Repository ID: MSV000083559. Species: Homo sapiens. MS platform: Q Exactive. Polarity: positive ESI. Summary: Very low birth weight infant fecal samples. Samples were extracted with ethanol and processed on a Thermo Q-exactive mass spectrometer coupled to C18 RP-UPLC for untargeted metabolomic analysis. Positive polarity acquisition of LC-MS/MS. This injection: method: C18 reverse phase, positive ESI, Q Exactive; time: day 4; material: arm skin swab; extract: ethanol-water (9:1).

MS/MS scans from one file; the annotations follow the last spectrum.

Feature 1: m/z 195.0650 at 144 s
67.055	70	C5H7+
69.070	76
79.054	288	C6H7+
81.070	163	C6H9+
89.060	172
91.054	101	C7H7+
93.070	215	C7H9+
95.049	115	C6H7O+
105.070	73	C8H9+
107.049	999	C7H7O+
107.086	183	C8H11+
108.052	72
109.065	91	C7H9O+
113.964	104
121.101	157
125.060	79	C7H9O2+
131.086	210
135.044	745	C8H7O2+
136.047	102
137.060	129	C8H9O2+
139.075	217	C8H11O2+
141.049	79
149.096	275
152.047	147	C8H8O3+•
163.039	550	C9H7O3+
164.047	162	C9H8O3+•
167.070	525	C9H11O3+
195.065	534	precursor
Feature 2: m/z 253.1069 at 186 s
57.034	28
69.070	35
75.044	10
81.070	15
87.044	416	C4H7O2+
87.081	12
88.047	19
95.049	13
95.086	15
97.065	89	C6H9O+
105.034	378	C7H5O+
106.037	20
107.085	11
115.075	360	C6H11O2+
149.060	999	C9H9O2+
150.063	104
163.075	268	C10H11O2+
235.170	10
Feature 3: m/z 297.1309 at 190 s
67.055	80	C5H7+
69.070	60	C5H9+
71.086	87	C5H11+
81.070	145	C6H9+
83.086	57	C6H11+
93.070	74	C7H9+
95.086	258	C7H11+
99.044	61	C5H7O2+
99.081	123	C6H11O+
105.034	302	C7H5O+
107.049	969	C7H7O+
107.086	82	C8H11+
108.052	75
109.065	88	C7H9O+
109.101	70	C8H13+
111.080	74	C7H11O+
119.086	76	C9H11+
121.101	68	C9H13+
123.080	62	C8H11O+
125.096	63	C8H13O+
133.065	232	C9H9O+
133.102	84	C10H13+
141.091	61	C8H13O2+
149.060	999	C9H9O2+
163.075	142	C10H11O2+
232.929	122
261.184	60
297.131	137	precursor
Feature 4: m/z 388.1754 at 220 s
59.050	382	C3H7O+
79.054	30
81.070	49	C6H9+
83.086	40	C6H11+
91.054	63	C7H7+
93.070	327	C7H9+
95.049	37
95.085	48	C7H11+
105.034	129	C7H5O+
105.070	40	C8H9+
109.101	40	C8H13+
111.081	91	C7H11O+
121.101	35
125.096	31
133.065	173	C9H9O+
149.060	999	C9H9O2+
150.063	112
153.091	31
161.060	541	C10H9O2+
162.063	59
163.076	45	C10H11O2+
183.102	41	C10H15O3+
205.086	180	C12H13O3+
211.096	82	C11H15O4+
221.117	31
279.196	32
333.108	29
353.232	62
Feature 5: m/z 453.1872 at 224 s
57.070	45	C4H9+
69.070	94	C5H9+
79.055	29	C6H7+
81.070	41	C6H9+
83.086	71	C6H11+
85.065	29	C5H9O+
85.101	29	C6H13+
87.044	32	C4H7O2+
89.060	234
93.070	31	C7H9+
95.086	63	C7H11+
97.101	84	C7H13+
109.065	28	C7H9O+
109.101	71	C8H13+
111.117	65	C8H15+
123.117	37	C9H15+
133.086	158
149.060	41	C9H9O2+
161.036	99
163.075	27	C10H11O2+
179.047	156	C11H8NaO+
197.190	171	C13H25O+
198.193	28
235.110	52	C15H16NaO+
239.149	190	C10H23O6+
291.170	38	C19H24NaO+
419.337	28
453.188	999	precursor
Feature 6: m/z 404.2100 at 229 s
57.070	282	C4H9+
67.055	49	C5H7+
79.054	87	C6H7+
81.070	232	C6H9+
95.086	210	C7H11+
105.034	208	C7H5O+
105.070	77	C8H9+
107.085	47	C8H11+
109.101	112	C8H13+
113.964	140
123.080	739	C8H11O+
124.084	62
127.112	190	C8H15O+
131.974	57
141.091	230	C8H13O2+
149.060	999	C9H9O2+
150.063	154
151.075	184	C9H11O2+
163.075	97	C10H11O2+
169.086	129	C9H13O3+
187.096	278	C9H15O4+
193.064	108	C14H9O+
201.148	870	C11H21O3+
202.152	108
243.123	357	C12H19O5+
341.131	76
369.227	837
370.231	187
Feature 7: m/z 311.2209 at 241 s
57.070	350	C4H9+
67.055	349	C5H7+
69.070	317	C5H9+
71.086	266	C5H11+
79.054	456	C6H7+
81.070	403	C6H9+
83.086	232	C6H11+
93.070	278	C7H9+
95.086	632	C7H11+
101.023	240
107.085	223	C8H11+
109.065	445	C7H9O+
109.101	295	C8H13+
111.044	774
121.101	225	C9H13+
133.101	192	C10H13+
135.080	173	C9H11O+
135.117	181	C10H15+
153.055	247	C8H9O3+
153.127	395
181.050	359
209.154	284
229.195	398	C17H25+
247.206	800	C17H27O+
248.209	187
275.200	539	C18H27O2+
293.211	999	C18H29O3+
294.214	222
Feature 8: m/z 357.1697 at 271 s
57.070	12
69.070	30
71.086	10
81.070	12
90.977	12
91.054	27
95.086	10
105.034	483	C7H5O+
105.070	11
106.037	28
109.065	11
109.102	12
119.049	706	C8H7O+
120.053	47
163.076	788	C10H11O2+
164.079	89
177.091	999	C11H13O2+
178.095	124
Feature 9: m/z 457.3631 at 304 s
57.070	543	C4H9+
71.086	438	C5H11+
81.070	37
85.101	298	C6H13+
87.045	45	C4H7O2+
89.060	648
93.070	99	C7H9+
95.086	109	C7H11+
109.101	71	C8H13+
121.065	718	C8H9O+
122.068	72
133.086	301
147.081	38
149.132	56	C11H17+
151.003	67
165.091	417	C10H13O2+
166.095	80
169.013	178	C7H5O5+
177.113	66
183.102	63	C10H15O3+
184.889	75
197.008	174
209.117	121	C12H17O3+
271.154	999	C14H23O5+
272.156	166
421.344	73	C25H45N2O3+
439.353	124	C25H47N2O4+
447.345	54
Feature 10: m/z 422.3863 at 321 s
57.070	261	C4H9+
71.086	307	C5H11+
73.029	90	C3H5O2+
73.065	36
83.086	31
85.101	185	C6H13+
87.044	40
89.060	999
90.063	25
90.977	44
97.101	34
99.117	25
107.070	73	C4H11O3+
117.091	27
133.086	406
134.089	27
151.096	58	C6H15O4+
152.995	83
162.979	92
177.112	95
180.990	558
195.123	520	C8H19O5+
196.126	48
199.000	28
237.052	57
293.114	29
405.358	163	C23H49O5+
406.361	38
Feature 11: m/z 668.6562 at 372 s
56.050	58	C3H6N+
57.071	104	C4H9+
59.049	80	C3H7O+
60.045	999	C2H6NO+
67.055	54	C5H7+
67.897	46
71.086	92	C5H11+
81.070	70	C6H9+
95.086	68	C7H11+
109.101	78	C8H13+
150.153	62
152.817	61
252.269	72	C17H34N+
264.268	402	C18H34N+
282.279	463	C18H36NO+
283.281	92
297.961	55
300.290	215	C18H38NO2+
318.301	98	C18H40NO3+
650.644	371	C42H84NO3+
651.643	127
Feature 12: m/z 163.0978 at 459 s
54.034	366	C3H4N+
55.038	16
68.050	14
81.045	325	C4H5N2+
82.053	394
90.977	56
95.060	42	C5H7N2+
98.071	37	C4H8N3+
105.034	387
106.037	34
109.076	15
120.056	18	C6H6N3+
121.064	72	C6H7N3+•
121.076	40	C7H9N2+
122.071	409	C6H8N3+
122.096	13
123.079	347	C6H9N3+•
123.091	126	C7H11N2+
124.075	49	C5H8N4+•
124.083	16
124.099	39
135.092	17
136.087	88	C7H10N3+
140.082	147
145.076	14
146.071	21	C8H8N3+
147.092	169
163.097	999	precursor

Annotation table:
1 (195.0650): Composition C10H11O4+; not identified further. (p = 1.00)
2 (253.1069): C13H17O5+; most likely C13H16O5 as [M+H]+. No structure assigned. Class: Benzene and substituted derivatives. (p = 0.97)
3 (297.1309): Composition C13H22NaO6+; not identified further. This ion alone may not settle the call. (p = 0.90)
4 (388.1754): C21H26NO6+; most likely C21H22O6 as [M+NH4]+. No structure assigned.
5 (453.1872): C24H30NaO7+; most likely C24H30O7 as [M+Na]+. No structure assigned. This ion alone may not settle the call.
6 (404.2100): C22H30NO6+; most likely C22H26O6 as [M+NH4]+. No structure assigned.
7 (311.2209): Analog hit: Acaranoic acid | CCCCCCCCCCC1CC(C(=O)O)C(C)C(=O)O1 | [M+H]+ | delta +12.0000 | +C. So [M+H]+ of C18H30O4. The scaffold is a hypothesis.
8 (357.1697): C21H25O5+; most likely C21H24O5 as [M+H]+. No structure assigned. Class: Benzene and substituted derivatives.
9 (457.3631): Formula only (level 4): C25H48N2O5, [M+H]+.
10 (422.3863): C23H52NO5+; most likely C23H48O5 as [M+NH4]+. No structure assigned. Class: Organooxygen compounds.
Possible structures for C23H48O5 [M+NH4]+ (probability): 0.52 2-[2-[2-(2-pentadecoxyethoxy)ethoxy]ethoxy]ethanol, CCCCCCCCCCCCCCCOCCOCCOCCOCCO | 0.48 none of these
11 (668.6562): C42H86NO4+; most likely C42H85NO4 as [M+H]+. No structure assigned. Class: Sphingolipids.
12 (163.0978): Composition C8H11N4+; not identified further. (p = 1.00)
